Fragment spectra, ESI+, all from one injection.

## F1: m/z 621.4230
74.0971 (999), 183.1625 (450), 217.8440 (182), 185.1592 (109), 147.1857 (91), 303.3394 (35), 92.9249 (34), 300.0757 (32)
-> Unassigned. Elutes at 530 s.

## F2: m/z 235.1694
235.1696 (999, precursor), 179.1432 (471, C12H19O+ (C3H4O lost)), 121.1015 (398, C9H13+), 189.1640 (223, C14H21+ (CH2O2 lost)), 57.0342 (200, C3H5O+), 119.0859 (118, C9H11+), 133.1015 (110, C10H13+), 217.1582 (104), 135.1171 (89, C10H15+), 219.0654 (82), 149.0967 (81, C10H13O+ (C5H10O lost)), 57.0706 (70, C4H9+), 95.0861 (70, C7H11+), 93.0706 (65, C7H9+)
-> The ion is C15H23O2+. (p = 1.00). Elutes at 530 s.

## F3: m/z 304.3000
91.0547 (999, C7H7+), 304.2998 (979, precursor), 212.2374 (433, C14H30N+ (C7H8 lost)), 58.0658 (339, C3H8N+), 76.0725 (10)
-> [M]+ of C21H38N: Benzododecinium, CCCCCCCCCCCC[N+](C)(C)Cc1ccccc1, or an isomer much like it. (p = 0.97). Elutes at 532 s.
Ranked candidates for C21H38N [M]+: Benzododecinium, CCCCCCCCCCCC[N+](C)(C)Cc1ccccc1, p=0.97; not listed, p=0.03

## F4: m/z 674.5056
59.0498 (999, C3H7O+), 74.0971 (330), 117.0912 (277, C6H13O2+), 175.1329 (85, C9H19O3+), 183.1631 (65), 201.8072 (56), 149.9460 (56), 401.1988 (55), 327.9099 (50), 115.0756 (49, C6H11O2+), 376.1030 (48), 150.9297 (48), 196.9735 (48), 73.9480 (46)
-> The ion is C33H72NO12+. (p = 0.97). Elutes at 536 s.

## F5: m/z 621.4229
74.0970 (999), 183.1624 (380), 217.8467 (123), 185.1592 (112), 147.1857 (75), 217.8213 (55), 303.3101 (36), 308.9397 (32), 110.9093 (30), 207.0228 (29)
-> Unknown. Elutes at 536 s.

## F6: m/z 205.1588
123.0807 (999, C8H11O+ (C6H10 lost)), 159.1169 (124, C12H15+ (C2H6O lost)), 145.1011 (95, C11H13+ (C3H8O lost)), 187.1120 (61), 205.1583 (57, precursor), 135.0799 (47), 177.0910 (45), 107.0861 (45, C8H11+ (C6H10O lost)), 163.1110 (37), 187.1467 (36), 131.0854 (34), 121.1009 (30), 119.0858 (30), 57.0706 (25)
-> The ion is C14H21O+. (p = 1.00). Elutes at 536 s.

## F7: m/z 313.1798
105.0340 (999, C7H5O+), 268.2635 (218), 313.1788 (164, precursor), 267.1730 (134), 295.1675 (121), 107.0858 (97, C8H11+), 105.0699 (90, C8H9+), 302.8022 (80), 211.1475 (76), 207.1158 (75), 195.1158 (74), 183.1168 (70, C14H15+), 145.1012 (69, C11H13+), 240.9917 (67)
-> The ion is C20H25O3+. (p = 0.97). Elutes at 538 s.
Ranked candidates for C20H24O3 [M+H]+: 3-(4-tert-butylcyclohexyl)-4-hydroxynaphthalene-1,2-dione, CC(C)(C)C1CCC(C2=C(O)c3ccccc3C(=O)C2=O)CC1, p=0.12; not listed, p=0.88

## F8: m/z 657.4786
59.0499 (999, C3H7O+), 117.0916 (167, C6H13O2+), 74.0970 (102), 57.0342 (77, C3H5O+), 303.3182 (56), 175.1332 (55, C9H19O3+), 307.3464 (51), 460.7024 (50), 630.5769 (49), 89.0340 (44)
-> PPG (11), CC(O)COC(C)COC(C)COC(C)COC(C)COC(C)COC(C)COC(C)COC(C)COC(C)COC(C)CO; C33H68O12, [M+H]+. No standard was run. (p = 0.95). Elutes at 541 s.
Ranked candidates for C33H68O12 [M+H]+: PPG (11), CC(O)COC(C)COC(C)COC(C)COC(C)COC(C)COC(C)COC(C)COC(C)COC(C)COC(C)CO, p=0.95; not listed, p=0.05

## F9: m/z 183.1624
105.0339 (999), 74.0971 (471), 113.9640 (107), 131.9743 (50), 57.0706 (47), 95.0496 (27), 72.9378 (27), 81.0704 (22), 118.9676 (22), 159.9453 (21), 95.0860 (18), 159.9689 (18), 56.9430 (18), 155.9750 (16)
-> Unassigned. Elutes at 544 s.

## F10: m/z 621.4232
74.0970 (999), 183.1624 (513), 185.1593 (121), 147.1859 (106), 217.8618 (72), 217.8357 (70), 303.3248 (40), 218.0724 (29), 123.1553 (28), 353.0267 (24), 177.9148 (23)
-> Not annotated. Elutes at 547 s.

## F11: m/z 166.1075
166.1075 (999, precursor), 118.0866 (857, C5H12NO2+ (CH4O2 lost)), 74.0607 (109, C3H8NO+ (C3H8O3 lost)), 56.0502 (103, C3H6N+), 142.9665 (95), 84.9601 (83), 58.0658 (81, C3H8N+), 115.9643 (52), 122.0814 (35, C4H12NO3+ (C2H4O lost)), 116.9728 (26), 60.0449 (22), 102.0225 (21), 142.9771 (16), 139.9353 (15)
-> The ion is C6H16NO4+. (p = 0.93). Elutes at 548 s.
Ranked candidates for C6H15NO4 [M+H]+: 2-hydroxy-N,N-bis(2-hydroxyethyl)ethanamine oxide, [O-][N+](CCO)(CCO)CCO, p=0.48; not listed, p=0.52

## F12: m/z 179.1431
137.0962 (999, C9H13O+ (C3H6 lost)), 179.1431 (899, precursor), 137.1325 (686, C10H17+ (C2H2O lost)), 95.0860 (515, C7H11+ (C5H8O lost)), 121.1014 (212, C9H13+ (C3H6O lost)), 135.1170 (171, C10H15+ (C2H4O lost)), 107.0858 (123, C8H11+ (C4H8O lost)), 123.0807 (105, C8H11O+ (C4H8 lost)), 81.0704 (88, C6H9+ (C6H10O lost)), 155.9333 (76), 57.0706 (65, C4H9+), 119.0858 (62, C9H11+ (C3H8O lost)), 109.1015 (49, C8H13+ (C4H6O lost)), 161.1328 (47, C12H17+ (H2O lost))
-> Likely formula C12H18O ([M+H]+, ion C12H19O+). (p = 0.75). Elutes at 550 s.

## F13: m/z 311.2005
311.2002 (999, precursor), 237.1276 (912, C17H17O+ (C4H10O lost)), 265.1952 (846, C20H25+ (CH2O2 lost)), 159.1169 (824, C12H15+), 209.1327 (756, C16H17+), 145.1014 (569, C11H13+), 223.1483 (538, C17H19+ (C4H8O2 lost)), 195.1168 (282, C15H15+), 183.1171 (262, C14H15+), 93.0703 (214, C7H9+), 171.1168 (196, C13H15+), 157.1009 (194, C12H13+), 250.1710 (166), 279.1376 (155)
-> The ion is C21H27O2+. (p = 0.99). Elutes at 552 s.

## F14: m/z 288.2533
106.0867 (999, C4H12NO2+), 88.0762 (640, C4H10NO+), 227.2007 (237, C14H27O2+ (C2H7NO lost)), 70.0658 (112, C4H8N+), 57.0706 (49, C4H9+), 288.2535 (46, precursor), 270.2429 (32, C16H32NO2+ (H2O lost)), 71.0862 (28, C5H11+), 95.0862 (27, C7H11+), 85.1014 (19, C6H13+), 109.1013 (18, C8H13+), 195.9509 (17), 215.7760 (15), 130.1485 (12)
-> [M+H]+ of Lauryl diethanolamide (C16H33NO3); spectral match. CCCCCCCCCCCC(=O)N(CCO)CCO Chain, branch and double-bond positions are not determined. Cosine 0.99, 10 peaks. Elutes at 554 s.

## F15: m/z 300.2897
300.2896 (999, precursor), 104.0710 (367, C4H10NO2+), 58.0658 (352, C3H8N+), 57.0706 (124, C4H9+), 71.0862 (89, C5H11+), 85.1015 (41, C6H13+), 75.0702 (12), 224.1436 (8), 75.0745 (7), 213.0809 (6), 234.7484 (6), 78.9789 (6), 65.9523 (5)
-> The ion is C18H38NO2+. (p = 1.00). Elutes at 557 s.
Ranked candidates: laurcetium, CCCCCCCCCCCC[N+](C)(C)CC(=O)OCC as [M]+, p=0.06; carboxymethyl-dimethyl-tetradecylazanium, CCCCCCCCCCCCCC[N+](C)(C)CC(=O)O as [M+H]+, p=0.04; not listed, p=0.90

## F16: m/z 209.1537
111.1171 (999, C8H15+ (C5H6O2 lost)), 69.0705 (616, C5H9+), 99.0445 (326, C5H7O2+), 209.1543 (202, precursor), 117.9596 (110), 85.0288 (67, C4H5O2+), 95.0862 (58, C7H11+), 55.0551 (56, C4H7+), 121.1013 (47, C9H13+ (C4H8O2 lost)), 107.0861 (45, C8H11+), 57.0706 (44, C4H9+), 163.1123 (38), 83.0860 (36), 194.1087 (36)
-> The ion is C13H21O2+. (p = 0.99). Elutes at 559 s.

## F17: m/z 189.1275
189.1276 (999, precursor), 171.1169 (460, C13H15+ (H2O lost)), 156.0937 (216, C12H12+•), 159.1167 (133, C12H15+ (CH2O lost)), 119.0859 (123, C9H11+ (C4H6O lost)), 145.1012 (120, C11H13+ (C2H4O lost)), 133.1012 (102, C10H13+ (C3H4O lost)), 147.1167 (99, C11H15+ (C2H2O lost)), 105.0701 (83, C8H9+ (C5H8O lost)), 147.0807 (78, C10H11O+ (C3H6 lost)), 143.0855 (78, C11H11+ (C2H6O lost)), 168.0564 (71), 161.1328 (53, C12H17+ (CO lost)), 166.9429 (49)
-> The ion is C13H17O+. (p = 1.00). Elutes at 561 s.

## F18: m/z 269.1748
195.1380 (999, C12H19O2+ (C3H6O2 lost)), 109.1015 (239, C8H13+), 151.1482 (178, C11H19+), 149.1326 (163, C11H17+), 139.0754 (162, C8H11O2+), 167.1431 (135, C11H19O+), 135.0805 (135, C9H11O+), 57.0706 (132, C4H9+), 137.0963 (121, C9H13O+), 191.1430 (81, C13H19O+ (C2H6O3 lost)), 73.0654 (79, C4H9O+), 95.0860 (79, C7H11+), 193.1587 (77, C13H21O+ (C2H4O3 lost)), 125.0964 (64, C8H13O+)
-> Likely formula C15H24O4 ([M+H]+, ion C15H25O4+). (p = 0.91). Elutes at 563 s.

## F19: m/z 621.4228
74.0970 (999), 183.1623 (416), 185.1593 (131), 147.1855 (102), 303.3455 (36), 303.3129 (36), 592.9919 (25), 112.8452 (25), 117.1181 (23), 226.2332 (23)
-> Unassigned. Elutes at 564 s.

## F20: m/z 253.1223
175.0754 (999, C11H11O2+ (C6H6 lost)), 235.1115 (792), 253.1223 (573, precursor), 105.0336 (143, C7H5O+), 95.0861 (134, C7H11+), 98.9846 (129), 119.0860 (129, C9H11+), 207.0812 (119, C15H11O+ (C2H6O lost)), 81.0706 (102, C6H9+), 109.1016 (99), 57.0706 (94, C4H9+), 207.1184 (92, C16H15+ (CH2O2 lost)), 69.0707 (89, C5H9+), 183.1169 (81, C14H15+ (C3H2O2 lost))
-> Likely formula C17H16O2 ([M+H]+, ion C17H17O2+). (p = 0.92). Elutes at 565 s.

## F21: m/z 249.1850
249.1851 (999, precursor), 213.1641 (678, C16H21+ (2 H2O lost)), 231.1745 (410, C16H23O+ (H2O lost)), 203.1795 (347, C15H23+ (CH2O2 lost)), 163.1481 (334, C12H19+ (C4H6O2 lost)), 133.1013 (307, C10H13+), 173.1327 (307, C13H17+ (C3H8O2 lost)), 147.1170 (299, C11H15+), 107.0859 (288, C8H11+), 69.0705 (285, C5H9+), 121.1015 (243, C9H13+), 95.0860 (239, C7H11+), 189.1640 (236, C14H21+ (C2H4O2 lost)), 59.0499 (233, C3H7O+)
-> The ion is C16H25O2+. (p = 1.00). Elutes at 567 s.

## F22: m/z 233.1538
111.0444 (999, C6H7O2+), 233.1537 (786, precursor), 151.0754 (366, C9H11O2+ (C6H10 lost)), 173.1331 (278, C13H17+ (C2H4O2 lost)), 149.0957 (239, C10H13O+ (C5H8O lost)), 187.1481 (174, C14H19+ (CH2O2 lost)), 215.1426 (131), 129.0546 (125), 145.1013 (117, C11H13+ (C4H8O2 lost)), 119.0855 (111, C9H11+), 105.0701 (108, C8H9+), 159.1175 (104, C12H15+ (C3H6O2 lost)), 187.1111 (96), 205.1589 (95, C14H21O+ (CO lost))
-> The ion is C15H21O2+. (p = 1.00). Elutes at 568 s.

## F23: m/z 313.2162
267.2108 (999, C20H27+ (CH2O2 lost)), 211.1481 (838, C16H19+), 147.1169 (764, C11H15+), 225.1639 (743, C17H21+ (C4H8O2 lost)), 169.1013 (621, C13H13+), 105.0339 (511, C7H5O+), 173.1328 (313, C13H17+), 171.1169 (276, C13H15+), 115.0757 (245, C6H11O2+), 197.1323 (225, C15H17+), 183.1168 (216, C14H15+), 157.1012 (204, C12H13+), 69.0706 (197, C5H9+), 313.2161 (194, precursor)
-> The ion is C21H29O2+. Likely class: Prenol lipids. (p = 1.00). Elutes at 569 s.

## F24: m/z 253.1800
197.1173 (999, C11H17O3+ (C4H8 lost)), 141.0547 (680, C7H9O3+), 57.0706 (321, C4H9+), 179.1068 (271, C11H15O2+ (C4H10O lost)), 97.0290 (163, C5H5O2+), 123.0443 (127, C7H7O2+), 105.0339 (112, C7H5O+), 99.0444 (54, C5H7O2+), 95.0496 (53, C6H7O+), 253.1800 (44, precursor), 151.1120 (44, C10H15O+), 137.0963 (34), 81.0341 (33), 113.0597 (23)
-> Likely formula C15H24O3 ([M+H]+, ion C15H25O3+). (p = 0.95). Elutes at 570 s.
Ranked candidates for C15H24O3 [M+H]+: 5,7-ditert-butyl-8-oxabicyclo[3.2.1]octane-3,6-dione, CC(C)(C)C1C(=O)C2(C(C)(C)C)CC(=O)CC1O2, p=0.09; CC(C)(C)CC(=O)C=CC=CC(=O)OC(C)(C)C (in silico), p=0.04; not listed, p=0.87

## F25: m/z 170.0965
170.0965 (999, precursor), 92.0500 (126, C6H6N+ (C6H6 lost)), 93.0578 (115, C6H7N+•), 128.9510 (44), 146.9613 (35), 88.9688 (10), 114.1278 (9), 153.0700 (8, C12H9+ (NH3 lost)), 70.9584 (6)
-> The ion is C12H12N+. (p = 1.00). Elutes at 571 s.

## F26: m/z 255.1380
105.0339 (999, C7H5O+), 222.1042 (396, C16H14O+•), 209.1328 (378, C16H17+ (CH2O2 lost)), 237.1277 (245, C17H17O+ (H2O lost)), 91.0547 (216, C7H7+), 255.1384 (197, precursor), 194.1093 (189, C15H14+•), 115.0546 (180, C9H7+), 159.0807 (174, C11H11O+ (C6H8O lost)), 227.1433 (127, C16H19O+ (CO lost)), 131.0858 (114, C10H11+), 149.0963 (88, C10H13O+), 163.0760 (83, C10H11O2+ (C7H8 lost)), 199.0761 (79, C13H11O2+ (C4H8 lost))
-> The ion is C17H19O2+. (p = 1.00). Elutes at 571 s.

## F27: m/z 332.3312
332.3311 (999, precursor), 91.0548 (914, C7H7+), 240.2687 (398, C16H34N+ (C7H8 lost)), 58.0658 (358, C3H8N+), 83.0799 (11)
-> [M]+ of C23H42N: Benzyl-dimethyl-tetradecylammonium, CCCCCCCCCCCCCC[N+](C)(C)Cc1ccccc1, or an isomer much like it. (p = 0.97). Elutes at 572 s.
Ranked candidates for C23H42N [M]+: Benzyl-dimethyl-tetradecylammonium, CCCCCCCCCCCCCC[N+](C)(C)Cc1ccccc1, p=0.97; not listed, p=0.03

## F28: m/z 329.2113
163.0754 (999, C10H11O2+), 107.0860 (293, C8H11+), 165.1275 (153, C11H17O+), 329.2098 (92, precursor), 253.1587 (82, C18H21O+ (C3H8O2 lost)), 311.2002 (49), 187.1118 (45, C13H15O+), 149.0962 (35), 283.2059 (35), 98.9844 (34), 147.1171 (30), 59.0499 (27), 201.1276 (26), 163.1102 (23)
-> The ion is C21H29O3+. (p = 1.00). Elutes at 574 s.

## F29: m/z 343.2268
169.1013 (999, C13H13+), 297.2213 (868), 225.1638 (786, C17H21+), 177.1275 (361, C12H17O+), 279.2109 (248, C21H27+ (CH2O2 + H2O lost)), 241.1588 (222, C17H21O+), 183.1171 (206, C14H15+), 223.1485 (194, C17H19+), 73.0655 (183, C4H9O+), 95.0859 (167, C7H11+), 325.2159 (161), 143.0856 (145, C11H11+), 115.0757 (134, C6H11O2+), 201.1275 (133, C14H17O+)
-> The ion is C22H31O3+. (p = 1.00). Elutes at 574 s.

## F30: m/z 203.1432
203.1432 (999, precursor), 69.0706 (488, C5H9+), 157.1013 (401, C12H13+ (C2H6O lost)), 159.1170 (346, C12H15+ (C2H4O lost)), 119.0858 (303, C9H11+ (C5H8O lost)), 185.1326 (290, C14H17+ (H2O lost)), 95.0497 (246, C6H7O+), 145.1013 (243, C11H13+ (C3H6O lost)), 143.0857 (235, C11H11+ (C3H8O lost)), 105.0703 (213, C8H9+ (C6H10O lost)), 133.1013 (174, C10H13+ (C4H6O lost)), 170.1091 (166, C13H14+•), 131.0858 (154, C10H11+ (C4H8O lost)), 107.0859 (154, C8H11+ (C6H8O lost))
-> The ion is C14H19O+. (p = 1.00). Elutes at 580 s.

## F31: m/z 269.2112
95.0861 (999, C7H11+), 57.0706 (903, C4H9+), 85.1018 (769, C6H13+), 71.0862 (729, C5H11+), 209.1903 (716, C14H25O+ (C2H4O2 lost)), 269.2134 (602, precursor), 169.1589 (553, C11H21O+), 81.0705 (453, C6H9+), 67.0549 (348, C5H7+), 109.1017 (306, C8H13+), 93.0703 (251, C7H9+), 69.0706 (247, C5H9+), 121.1016 (245, C9H13+), 83.0863 (227, C6H11+)
-> The ion is C16H29O3+. (p = 1.00). Elutes at 581 s.

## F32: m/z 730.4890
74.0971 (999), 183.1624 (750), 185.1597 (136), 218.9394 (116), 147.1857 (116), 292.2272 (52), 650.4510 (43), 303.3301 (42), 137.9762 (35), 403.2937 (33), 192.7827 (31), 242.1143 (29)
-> No confident match or formula. Elutes at 584 s.

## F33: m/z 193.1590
193.1588 (999, precursor), 137.0963 (988, C9H13O+ (C4H8 lost)), 109.1016 (502, C8H13+ (C5H8O lost)), 95.0861 (393, C7H11+ (C6H10O lost)), 107.0860 (327, C8H11+ (C5H10O lost)), 135.1171 (280, C10H15+ (C3H6O lost)), 119.0859 (235, C9H11+ (C4H10O lost)), 83.0862 (183, C6H11+), 175.1484 (176, C13H19+ (H2O lost)), 69.0706 (175, C5H9+), 81.0704 (175, C6H9+), 93.0704 (167, C7H9+), 133.1016 (152, C10H13+ (C3H8O lost)), 57.0706 (123, C4H9+)
-> Likely formula C13H20O ([M+H]+, ion C13H21O+). (p = 0.80). Elutes at 587 s.
Ranked candidates for C13H20O [M+H]+: beta-ionone, CC(=O)C=CC1=C(C)CCCC1(C)C, p=0.29; 2-methyl-3-(2,6,6-trimethylcyclohex-2-en-1-yl)prop-2-enal, CC(C=O)=CC1C(C)=CCCC1(C)C, p=0.04; 3a,6-dimethyl-6a-propan-2-yl-3,4-dihydro-1H-pentalen-2-one, CC1=CCC2(C)CC(=O)CC12C(C)C, p=0.04; CC(C)=C1CCC2(C)CC(=O)CC12C, p=0.03; not listed, p=0.60

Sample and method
Source given for the study: environmental samples
Instrument: Q Exactive HF
Preparation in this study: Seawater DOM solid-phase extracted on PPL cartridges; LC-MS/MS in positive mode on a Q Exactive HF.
Run details: method: LC-MS/MS positive mode, Q Exactive HF; setting: ocean cast 43; extract: PPL solid-phase extraction; material: seawater dissolved organic matter
Project: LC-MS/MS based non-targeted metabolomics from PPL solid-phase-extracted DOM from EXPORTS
